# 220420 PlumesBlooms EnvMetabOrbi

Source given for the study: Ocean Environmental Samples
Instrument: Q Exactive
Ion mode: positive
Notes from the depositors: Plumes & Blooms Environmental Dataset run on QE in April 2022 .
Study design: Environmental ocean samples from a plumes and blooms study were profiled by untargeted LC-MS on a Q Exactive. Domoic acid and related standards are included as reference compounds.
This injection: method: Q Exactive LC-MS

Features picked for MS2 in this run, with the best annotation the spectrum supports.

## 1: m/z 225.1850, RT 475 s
Masse 79.0545 Int. 45 <C6H7+>
Masse 81.0701 Int. 261 <C6H9+>
Masse 83.0856 Int. 60 <C6H11+>
Masse 91.0543 Int. 121 <C7H7+>
Masse 93.0700 Int. 233 <C7H9+>
Masse 95.0856 Int. 234 <C7H11+>
Masse 97.0649 Int. 47 <C6H9O+>
Masse 99.0442 Int. 68 <C5H7O2+>
Masse 105.0699 Int. 177 <C8H9+>
Masse 107.0856 Int. 198 <C8H11+>
Masse 109.0649 Int. 254 <C7H9O+>
Masse 109.1012 Int. 256 <C8H13+>
Masse 111.0805 Int. 273 <C7H11O+>
Masse 119.0856 Int. 142 <C9H11+>
Masse 121.1011 Int. 147 <C9H13+>
Masse 123.0805 Int. 78 <C8H11O+>
Masse 123.1169 Int. 135 <C9H15+>
Masse 125.0961 Int. 76 <C8H13O+>
Masse 133.1013 Int. 341
Masse 135.1169 Int. 49 <C10H15+ (loss of C4H10O2)>
Masse 137.0961 Int. 184 <C9H13O+ (loss of C5H12O)>
Masse 147.0806 Int. 73
Masse 147.1169 Int. 241 <C11H15+ (loss of C3H10O2)>
Masse 149.0961 Int. 56
Masse 149.1326 Int. 94 <C11H17+ (loss of C3H8O2)>
Masse 151.1119 Int. 101 <C10H15O+ (loss of C4H10O)>
Masse 161.1323 Int. 88 <C12H17+ (loss of C2H8O2)>
Masse 163.1483 Int. 182 <C12H19+ (loss of C2H6O2)>
Masse 165.0914 Int. 100
Masse 165.1276 Int. 91 <C11H17O+ (loss of C3H8O)>
Masse 189.1276 Int. 44
Masse 189.1638 Int. 329 <C14H21+ (loss of 2 H2O)>
Masse 193.1227 Int. 109
Masse 207.1408 Int. 77
Masse 207.1744 Int. 519 <C14H23O+ (loss of H2O)>
Masse 225.1850 Int. 1000 <C14H25O2+ (precursor)>
Call: Ion formula C14H25O2+; adduct and structure open.

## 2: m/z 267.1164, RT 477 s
Masse 84.0809 Int. 36 <C5H10N+>
Masse 86.0966 Int. 118 <C5H12N+>
Masse 91.0542 Int. 53 <C7H7+>
Masse 109.0649 Int. 78 <C7H9O+>
Masse 111.0918 Int. 11 <C6H11N2+>
Masse 114.0915 Int. 28 <C6H12NO+>
Masse 119.0605 Int. 31 <C7H7N2+>
Masse 155.0162 Int. 133 <C7H7O2S+>
Masse 175.0537 Int. 14 <C6H11N2O2S+ (loss of C7H8)>
Masse 240.1053 Int. 16 <C12H18NO2S+ (loss of HCN)>
Masse 249.1480 Int. 6
Masse 267.1164 Int. 1000 <C13H19N2O2S+ (precursor)>
Call: Likely formula C13H18N2O2S ([M+H]+, ion C13H19N2O2S+). Class: Benzene and substituted derivatives.
Structure candidates for C13H18N2O2S [M+H]+, most likely first: Cc1ccc(S(=O)(=O)N=CN2CCCCC2)cc1: 13%; not listed: 87%

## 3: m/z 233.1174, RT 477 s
Masse 83.0494 Int. 46 <C5H7O+>
Masse 91.0542 Int. 32
Masse 95.0492 Int. 251 <C6H7O+>
Masse 105.0336 Int. 37
Masse 105.0699 Int. 49 <C8H9+>
Masse 109.0648 Int. 39
Masse 111.0442 Int. 30
Masse 119.0859 Int. 75 <C9H11+>
Masse 121.0284 Int. 145 <C7H5O2+>
Masse 121.1011 Int. 35
Masse 131.0860 Int. 59 <C10H11+>
Masse 133.1012 Int. 35
Masse 135.0806 Int. 36
Masse 145.1014 Int. 112 <C11H13+ (loss of C3H4O3)>
Masse 147.0806 Int. 37
Masse 147.1166 Int. 47 <C11H15+ (loss of C3H2O3)>
Masse 149.0599 Int. 1000 <C9H9O2+ (loss of C5H8O)>
Masse 149.0963 Int. 43 <C10H13O+ (loss of C4H4O2)>
Masse 159.0806 Int. 77 <C11H11O+ (loss of C3H6O2)>
Masse 159.1167 Int. 70 <C12H15+ (loss of C2H2O3)>
Masse 173.0962 Int. 190 <C12H13O+ (loss of C2H4O2)>
Masse 173.1325 Int. 79
Masse 175.0759 Int. 46 <C11H11O2+ (loss of C3H6O)>
Masse 175.1122 Int. 71 <C12H15O+ (loss of C2H2O2)>
Masse 177.0911 Int. 54 <C11H13O2+ (loss of C3H4O)>
Masse 187.1119 Int. 113 <C13H15O+ (loss of CH2O2)>
Masse 187.1478 Int. 67
Masse 191.1061 Int. 71 <C12H15O2+ (loss of C2H2O)>
Masse 201.0907 Int. 44 <C13H13O2+ (loss of CH4O)>
Masse 201.1274 Int. 33
Masse 205.1225 Int. 706 <C13H17O2+ (loss of CO)>
Masse 215.1076 Int. 154 <C14H15O2+ (loss of H2O)>
Masse 215.1432 Int. 96
Masse 233.1169 Int. 382 <C14H17O3+ (precursor)>
Call: Ion formula C14H17O3+; adduct and structure open.

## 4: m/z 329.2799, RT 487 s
Masse 84.0810 Int. 1000 <C5H10N+>
Masse 129.1023 Int. 32 <C6H13N2O+>
Masse 130.0864 Int. 117 <C6H12NO2+>
Masse 147.1130 Int. 64 <C6H15N2O2+>
Masse 266.2481 Int. 224 <C17H32NO+ (loss of CH5NO2)>
Masse 329.2803 Int. 303 <C18H37N2O3+ (precursor)>
Call: Putatively Lauroyl Lysine (C18H36N2O3, [M+H]+): CCCCCCCCCCCC(=O)NCCCCC(N)C(=O)O Chain isomers are possible.

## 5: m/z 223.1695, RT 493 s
Masse 81.0701 Int. 333 <C6H9+>
Masse 83.0492 Int. 303 <C5H7O+>
Masse 83.0857 Int. 412 <C6H11+>
Masse 85.0649 Int. 198 <C5H9O+>
Masse 93.0700 Int. 374 <C7H9+>
Masse 95.0855 Int. 379 <C7H11+>
Masse 105.0701 Int. 277 <C8H9+>
Masse 107.0856 Int. 683 <C8H11+>
Masse 109.0650 Int. 199 <C7H9O+>
Masse 109.1013 Int. 272 <C8H13+>
Masse 111.0441 Int. 356 <C6H7O2+>
Masse 119.0855 Int. 371 <C9H11+>
Masse 121.0650 Int. 368 <C8H9O+>
Masse 121.1013 Int. 900 <C9H13+>
Masse 123.0806 Int. 435 <C8H11O+>
Masse 125.0962 Int. 192 <C8H13O+ (loss of C6H10O)>
Masse 131.0855 Int. 290
Masse 135.1170 Int. 512 <C10H15+ (loss of C4H8O2)>
Masse 137.0964 Int. 303 <C9H13O+ (loss of C5H10O)>
Masse 145.1012 Int. 538 <C11H13+ (loss of C3H10O2)>
Masse 147.1167 Int. 401 <C11H15+ (loss of C3H8O2)>
Masse 149.0237 Int. 462
Masse 149.0600 Int. 297
Masse 149.0961 Int. 327 <C10H13O+ (loss of C4H10O)>
Masse 159.1172 Int. 272 <C12H15+ (loss of C2H8O2)>
Masse 163.1119 Int. 933 <C11H15O+ (loss of C3H8O)>
Masse 167.1068 Int. 232 <C10H15O2+ (loss of C4H8)>
Masse 167.1431 Int. 235 <C11H19O+ (loss of C3H4O)>
Masse 177.1276 Int. 271 <C12H17O+ (loss of C2H6O)>
Masse 181.1226 Int. 450 <C11H17O2+ (loss of C3H6)>
Masse 187.1478 Int. 257 <C14H19+ (loss of 2 H2O)>
Masse 191.1067 Int. 278
Masse 193.1586 Int. 225 <C13H21O+ (loss of CH2O)>
Masse 205.1227 Int. 474
Masse 205.1587 Int. 783 <C14H21O+ (loss of H2O)>
Masse 223.1686 Int. 1000 <C14H23O2+ (precursor)>
Call: Ion formula C14H23O2+; adduct and structure open.

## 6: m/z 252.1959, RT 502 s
Masse 79.0544 Int. 98 <C6H7+>
Masse 81.0701 Int. 468 <C6H9+>
Masse 83.0857 Int. 179 <C6H11+>
Masse 85.0649 Int. 78 <C5H9O+>
Masse 91.0543 Int. 118 <C7H7+>
Masse 93.0700 Int. 187 <C7H9+>
Masse 95.0856 Int. 555 <C7H11+>
Masse 97.0649 Int. 79 <C6H9O+>
Masse 97.1013 Int. 152 <C7H13+>
Masse 100.0758 Int. 115 <C5H10NO+>
Masse 105.0700 Int. 118 <C8H9+>
Masse 107.0856 Int. 259 <C8H11+>
Masse 109.1013 Int. 617 <C8H13+>
Masse 111.0806 Int. 93 <C7H11O+>
Masse 114.0914 Int. 129 <C6H12NO+>
Masse 119.0857 Int. 276 <C9H11+>
Masse 121.1012 Int. 182 <C9H13+>
Masse 123.1169 Int. 415 <C9H15+>
Masse 125.0963 Int. 82 <C8H13O+>
Masse 128.1070 Int. 85 <C7H14NO+>
Masse 133.1013 Int. 445 <C10H13+>
Masse 135.1168 Int. 84 <C10H15+>
Masse 137.0963 Int. 80 <C9H13O+>
Masse 147.1170 Int. 224 <C11H15+>
Masse 149.1328 Int. 78 <C11H17+>
Masse 161.1326 Int. 120 <C12H17+ (loss of C3H9NO2)>
Masse 163.1482 Int. 118 <C12H19+ (loss of C3H7NO2)>
Masse 165.1640 Int. 119 <C12H21+ (loss of C3H5NO2)>
Masse 189.1639 Int. 1000 <C14H21+ (loss of CH5NO2)>
Masse 192.1102 Int. 374
Masse 206.1906 Int. 82 <C14H24N+ (loss of CH2O2)>
Masse 207.1745 Int. 527 <C14H23O+ (loss of CH3NO)>
Masse 210.1853 Int. 75 <C13H24NO+ (loss of C2H2O)>
Masse 224.2011 Int. 489 <C14H26NO+ (loss of CO)>
Masse 235.1694 Int. 81 <C15H23O2+ (loss of NH3)>
Masse 252.1956 Int. 266 <C15H26NO2+ (precursor)>
Call: Ion formula C15H26NO2+; adduct and structure open.

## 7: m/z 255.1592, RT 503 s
Masse 95.0856 Int. 55 <C7H11+>
Masse 109.1012 Int. 174 <C8H13+>
Masse 111.0805 Int. 36
Masse 125.0961 Int. 49 <C8H13O+>
Masse 135.0805 Int. 44 <C9H11O+>
Masse 137.0962 Int. 66 <C9H13O+>
Masse 139.0755 Int. 135 <C8H11O2+>
Masse 149.1326 Int. 107 <C11H17+>
Masse 151.1483 Int. 112 <C11H19+>
Masse 167.1432 Int. 80 <C11H19O+ (loss of C3H4O3)>
Masse 191.1430 Int. 45 <C13H19O+ (loss of CH2O2 + H2O)>
Masse 193.1587 Int. 36
Masse 195.1380 Int. 1000 <C12H19O2+ (loss of C2H4O2)>
Masse 255.1599 Int. 97 <C14H23O4+ (precursor)>
Call: Ion formula C14H23O4+; adduct and structure open.

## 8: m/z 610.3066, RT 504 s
Masse 83.0493 Int. 115 <C5H7O+>
Masse 97.0648 Int. 45 <C6H9O+>
Masse 101.0598 Int. 33
Masse 111.0441 Int. 573 <C6H7O2+>
Masse 115.0754 Int. 222 <C6H11O2+>
Masse 129.0547 Int. 160 <C6H9O3+>
Masse 143.0704 Int. 367 <C7H11O3+>
Masse 155.0704 Int. 1000 <C8H11O3+>
Masse 161.0810 Int. 291 <C7H13O4+>
Masse 173.0809 Int. 704 <C8H13O4+>
Masse 187.0966 Int. 898 <C9H15O4+>
Masse 199.0965 Int. 40 <C10H15O4+>
Masse 217.1073 Int. 819 <C10H17O5+>
Masse 225.1963 Int. 53
Masse 249.1333 Int. 285 <C11H21O6+>
Masse 261.1331 Int. 50 <C12H21O6+>
Masse 345.1553 Int. 51 <C16H25O8+>
Masse 389.1810 Int. 121 <C18H29O9+>
Masse 403.1965 Int. 231 <C19H31O9+>
Masse 433.2070 Int. 236 <C20H33O10+>
Call: Likely formula C27H44O14 ([M+NH4]+, ion C27H48NO14+).

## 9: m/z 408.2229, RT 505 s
Masse 83.0493 Int. 43 <C5H7O+>
Masse 111.0441 Int. 193 <C6H7O2+>
Masse 115.0754 Int. 105 <C6H11O2+>
Masse 129.0546 Int. 59 <C6H9O3+>
Masse 143.0704 Int. 138 <C7H11O3+>
Masse 155.0704 Int. 237 <C8H11O3+>
Masse 161.0810 Int. 100 <C7H13O4+>
Masse 184.1697 Int. 58 <C11H22NO+>
Masse 187.0966 Int. 1000 <C9H15O4+>
Masse 217.1068 Int. 51 <C10H17O5+>
Masse 225.1964 Int. 147
Masse 249.1333 Int. 62 <C11H21O6+>
Call: Likely formula C18H30O9 ([M+NH4]+, ion C18H34NO9+).
Structure candidates for C18H30O9 [M+NH4]+, most likely first: COC(=O)CCCCC(=O)OCCOCCOC(=O)CCCCC(=O)OC (in silico): 16%; CCCC(C(=O)OC)C(=O)OCCOCCOC(=O)C(CCC)C(=O)OC: 5%; COC(=O)C(C(=O)OCCOCCOC(=O)C(C(=O)OC)C(C)C)C(C)C: 5%; not listed: 74%

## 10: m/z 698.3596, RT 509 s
Masse 83.0493 Int. 69 <C5H7O+>
Masse 111.0441 Int. 355 <C6H7O2+>
Masse 115.0755 Int. 114 <C6H11O2+>
Masse 127.0754 Int. 35
Masse 129.0547 Int. 94 <C6H9O3+>
Masse 143.0704 Int. 182 <C7H11O3+>
Masse 155.0703 Int. 1000 <C8H11O3+>
Masse 161.0810 Int. 143 <C7H13O4+>
Masse 173.0810 Int. 245 <C8H13O4+>
Masse 187.0966 Int. 509 <C9H15O4+>
Masse 217.1073 Int. 433 <C10H17O5+>
Masse 249.1333 Int. 126 <C11H21O6+>
Masse 261.1333 Int. 128 <C12H21O6+>
Masse 389.1809 Int. 68 <C18H29O9+>
Masse 403.1964 Int. 141 <C19H31O9+>
Masse 433.2070 Int. 442 <C20H33O10+>
Masse 649.3083 Int. 33
Call: Likely formula C31H52O16 ([M+NH4]+, ion C31H56NO16+).

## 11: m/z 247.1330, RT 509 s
Masse 109.0647 Int. 34
Masse 124.0871 Int. 107
Masse 145.1013 Int. 31
Masse 168.0937 Int. 31
Masse 169.1013 Int. 558 <C13H13+ (loss of C2H6O3)>
Masse 171.0805 Int. 105 <C12H11O+ (loss of C3H8O2)>
Masse 183.1169 Int. 284 <C14H15+ (loss of CH2O2 + H2O)>
Masse 187.1118 Int. 110 <C13H15O+ (loss of C2H4O2)>
Masse 187.1481 Int. 36
Masse 189.0912 Int. 30
Masse 193.1013 Int. 48 <C15H13+ (loss of 3 H2O)>
Masse 196.0885 Int. 31
Masse 211.1119 Int. 1000 <C15H15O+ (loss of 2 H2O)>
Masse 229.1225 Int. 282 <C15H17O2+ (loss of H2O)>
Masse 247.1331 Int. 865 <C15H19O3+ (precursor)>
Call: Ion formula C15H19O3+; adduct and structure open.

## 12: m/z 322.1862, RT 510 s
Masse 109.0649 Int. 31
Masse 111.0077 Int. 42 <C5H3O3+>
Masse 129.0183 Int. 1000 <C5H5O4+>
Masse 139.0027 Int. 127
Masse 147.0289 Int. 52 <C5H7O5+>
Masse 157.0134 Int. 239 <C6H5O5+>
Masse 171.1377 Int. 34
Masse 185.0810 Int. 537
Masse 199.1691 Int. 108 <C12H23O2+>
Masse 203.0914 Int. 76 <C9H15O5+>
Masse 231.0846 Int. 35
Masse 241.1586 Int. 31
Masse 245.1541 Int. 35
Masse 259.1534 Int. 40
Masse 259.1707 Int. 41
Masse 269.1555 Int. 33
Masse 287.1645 Int. 140
Masse 305.1750 Int. 186
Call: Likely formula C14H24O7 ([M+NH4]+, ion C14H28NO7+). Class: Carboxylic acids and derivatives.
Structure candidates for C14H24O7 [M+NH4]+, most likely first: 1,3-Dibutyl citrate, CCCCOC(=O)CC(O)(CC(=O)OCCCC)C(=O)O: 28%; 5-butoxy-3-butoxycarbonyl-3-hydroxy-5-oxopentanoic acid, CCCCOC(=O)CC(O)(CC(=O)O)C(=O)OCCCC: 9%; not listed: 63%

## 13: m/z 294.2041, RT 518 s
Masse 95.0492 Int. 85 <C6H7O+>
Masse 109.0647 Int. 32
Masse 119.0857 Int. 65 <C9H11+>
Masse 121.1012 Int. 35
Masse 133.1012 Int. 33
Masse 145.1011 Int. 30
Masse 157.0414 Int. 32
Masse 163.1118 Int. 43
Masse 171.1381 Int. 1000 <C10H19O2+>
Masse 183.0575 Int. 60
Masse 187.1121 Int. 39
Masse 203.1068 Int. 68
Masse 217.1222 Int. 34
Masse 221.1170 Int. 69
Masse 231.1378 Int. 63
Masse 241.0993 Int. 48
Masse 259.1321 Int. 46
Masse 259.1697 Int. 65
Masse 277.0765 Int. 152
Masse 277.1467 Int. 74
Masse 277.1750 Int. 69
Masse 294.2042 Int. 844 <C15H29NNaO3+ (precursor)>
Call: Likely formula C15H29NO3 ([M+Na]+, ion C15H29NNaO3+). This ion alone may not settle the call.

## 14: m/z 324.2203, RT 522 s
Masse 81.0701 Int. 165 <C6H9+>
Masse 83.0858 Int. 79 <C6H11+>
Masse 95.0856 Int. 207 <C7H11+>
Masse 97.1013 Int. 51 <C7H13+>
Masse 105.0697 Int. 43 <C8H9+>
Masse 105.9957 Int. 94 <C2H4NO2S+>
Masse 107.0857 Int. 51 <C8H11+>
Masse 109.0651 Int. 49 <C7H9O+>
Masse 109.1012 Int. 166 <C8H13+>
Masse 119.0856 Int. 43 <C9H11+>
Masse 121.1012 Int. 38
Masse 123.1168 Int. 76 <C9H15+>
Masse 124.0063 Int. 708 <C2H6NO3S+>
Masse 133.1012 Int. 52 <C10H13+>
Masse 135.0805 Int. 41 <C9H11O+>
Masse 161.0962 Int. 37
Masse 161.1324 Int. 36
Masse 180.1141 Int. 36
Masse 201.1634 Int. 35
Masse 215.1432 Int. 61
Masse 224.2372 Int. 122 <C15H30N+ (loss of H4O4S)>
Masse 229.1232 Int. 49
Masse 233.1169 Int. 38
Masse 247.1322 Int. 40
Masse 247.1695 Int. 172
Masse 261.1498 Int. 59
Masse 261.1853 Int. 91
Masse 271.1694 Int. 93
Masse 275.1639 Int. 35
Masse 289.1441 Int. 82
Masse 289.1799 Int. 172
Masse 306.1804 Int. 42
Masse 306.2099 Int. 1000 <C15H32NO3S+ (loss of H2O)>
Masse 307.1542 Int. 132
Masse 307.1906 Int. 212
Masse 324.2159 Int. 167
Call: Likely formula C15H33NO4S ([M+H]+, ion C15H34NO4S+).
Structure candidates for C15H33NO4S [M+H]+, most likely first: CCCCCCCCCCCCC(O)C(N)CS(=O)(=O)O (in silico): 13%; CC(C)CCCCCCCCCC(O)C(N)CS(=O)(=O)O (in silico): 3%; not listed: 84%

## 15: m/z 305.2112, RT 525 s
Masse 81.0701 Int. 32
Masse 105.0700 Int. 32
Masse 107.0856 Int. 504 <C8H11+>
Masse 119.0856 Int. 37
Masse 121.1012 Int. 76 <C9H13+>
Masse 133.1012 Int. 42 <C10H13+>
Masse 145.1013 Int. 34
Masse 149.0963 Int. 38
Masse 151.0755 Int. 64 <C9H11O2+>
Masse 157.1014 Int. 38
Masse 159.1170 Int. 42 <C12H15+>
Masse 161.0963 Int. 46 <C11H13O+>
Masse 171.1169 Int. 41 <C13H15+>
Masse 179.1068 Int. 38
Masse 185.1327 Int. 33
Masse 187.1118 Int. 64 <C13H15O+>
Masse 189.1276 Int. 41 <C13H17O+>
Masse 207.1380 Int. 55 <C13H19O2+ (loss of C6H10O)>
Masse 213.1276 Int. 45
Masse 231.1381 Int. 145 <C15H19O2+ (loss of C4H10O)>
Masse 269.1901 Int. 94 <C19H25O+ (loss of 2 H2O)>
Masse 287.1675 Int. 45
Masse 287.2006 Int. 1000 <C19H27O2+ (loss of H2O)>
Call: Likely formula C19H28O3 ([M+H]+, ion C19H29O3+).

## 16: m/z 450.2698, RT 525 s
Masse 81.0702 Int. 74 <C6H9+>
Masse 83.0857 Int. 271 <C6H11+>
Masse 85.0649 Int. 76 <C5H9O+>
Masse 93.0700 Int. 87 <C7H9+>
Masse 95.0492 Int. 65 <C6H7O+>
Masse 95.0856 Int. 112 <C7H11+>
Masse 97.1012 Int. 158 <C7H13+>
Masse 107.0855 Int. 178 <C8H11+>
Masse 109.0648 Int. 69 <C7H9O+>
Masse 109.1010 Int. 96 <C8H13+>
Masse 111.0441 Int. 180 <C6H7O2+>
Masse 111.0805 Int. 203 <C7H11O+>
Masse 113.0597 Int. 72 <C6H9O2+>
Masse 121.0647 Int. 73 <C8H9O+>
Masse 121.1012 Int. 72 <C9H13+>
Masse 125.0962 Int. 302 <C8H13O+>
Masse 133.1011 Int. 68 <C10H13+>
Masse 135.0807 Int. 156 <C9H11O+>
Masse 149.0959 Int. 67 <C10H13O+>
Masse 153.0909 Int. 99 <C9H13O2+>
Masse 157.0863 Int. 207 <C8H13O3+>
Masse 159.1170 Int. 72 <C12H15+>
Masse 171.1018 Int. 62 <C9H15O3+>
Masse 175.0968 Int. 264 <C8H15O4+>
Masse 187.0753 Int. 62 <C12H11O2+>
Masse 203.1275 Int. 259 <C10H19O4+>
Masse 213.1120 Int. 1000 <C11H17O4+>
Masse 221.1172 Int. 69 <C13H17O3+>
Masse 227.1267 Int. 127
Masse 231.1223 Int. 337 <C11H19O5+>
Masse 259.1541 Int. 295 <C13H23O5+>
Masse 355.1897 Int. 63
Masse 383.2164 Int. 85
Masse 387.2171 Int. 66
Masse 401.1944 Int. 83
Masse 415.2341 Int. 868 <C21H35O8+ (loss of H2O + NH3)>
Call: Likely formula C21H36O9 ([M+NH4]+, ion C21H40NO9+).

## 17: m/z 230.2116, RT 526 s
Masse 76.0759 Int. 1000 <C3H10NO+>
Masse 81.0700 Int. 85 <C6H9+>
Masse 85.1015 Int. 46 <C6H13+>
Masse 95.0855 Int. 75 <C7H11+>
Masse 118.1225 Int. 55
Masse 121.1013 Int. 51
Masse 135.1168 Int. 56
Masse 188.1433 Int. 234
Masse 195.1369 Int. 41
Masse 198.1488 Int. 52
Masse 212.1649 Int. 62
Masse 212.2006 Int. 295 <C13H26NO+ (loss of H2O)>
Masse 212.2370 Int. 36
Masse 213.1105 Int. 38
Masse 213.1844 Int. 96 <C13H25O2+ (loss of NH3)>
Masse 230.2114 Int. 231 <C13H28NO2+ (precursor)>
Call: Level 3: related to the [M+H]+ ion of Lauric isopropanolamide, CCCCCCCCCCCC(=O)NCC(C)O, with -C2H4 (-28.0313 Da). (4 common, 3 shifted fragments) Formula C13H27NO2, [M+H]+. Treat the relationship as a lead only.

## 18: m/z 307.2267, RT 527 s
Masse 81.0700 Int. 200 <C6H9+>
Masse 93.0699 Int. 189 <C7H9+>
Masse 95.0492 Int. 194 <C6H7O+>
Masse 95.0856 Int. 338 <C7H11+>
Masse 99.0442 Int. 218 <C5H7O2+>
Masse 105.0699 Int. 246 <C8H9+>
Masse 107.0856 Int. 334 <C8H11+>
Masse 109.0650 Int. 274 <C7H9O+>
Masse 109.1013 Int. 284 <C8H13+>
Masse 119.0856 Int. 295 <C9H11+>
Masse 121.0646 Int. 199 <C8H9O+>
Masse 121.1012 Int. 317 <C9H13+>
Masse 123.0803 Int. 306 <C8H11O+>
Masse 133.1013 Int. 241 <C10H13+>
Masse 135.0803 Int. 208 <C9H11O+>
Masse 137.0959 Int. 235 <C9H13O+>
Masse 145.1014 Int. 280 <C11H13+>
Masse 147.1172 Int. 244 <C11H15+>
Masse 149.0959 Int. 204 <C10H13O+>
Masse 159.1165 Int. 233 <C12H15+>
Masse 161.0961 Int. 200 <C11H13O+>
Masse 163.1118 Int. 190 <C11H15O+>
Masse 173.1327 Int. 207 <C13H17+>
Masse 189.1279 Int. 303 <C13H17O+>
Masse 205.1228 Int. 261 <C13H17O2+>
Masse 207.1379 Int. 583 <C13H19O2+>
Masse 215.1435 Int. 180
Masse 229.1230 Int. 264
Masse 247.1682 Int. 238
Masse 261.1844 Int. 178 <C17H25O2+ (loss of C2H6O)>
Masse 271.1707 Int. 270
Masse 275.1646 Int. 330
Masse 289.1796 Int. 702
Masse 289.2161 Int. 1000 <C19H29O2+ (loss of H2O)>
Masse 290.2194 Int. 293
Masse 307.2274 Int. 198 <C19H31O3+ (precursor)>
Call: Ion formula C19H31O3+; adduct and structure open.
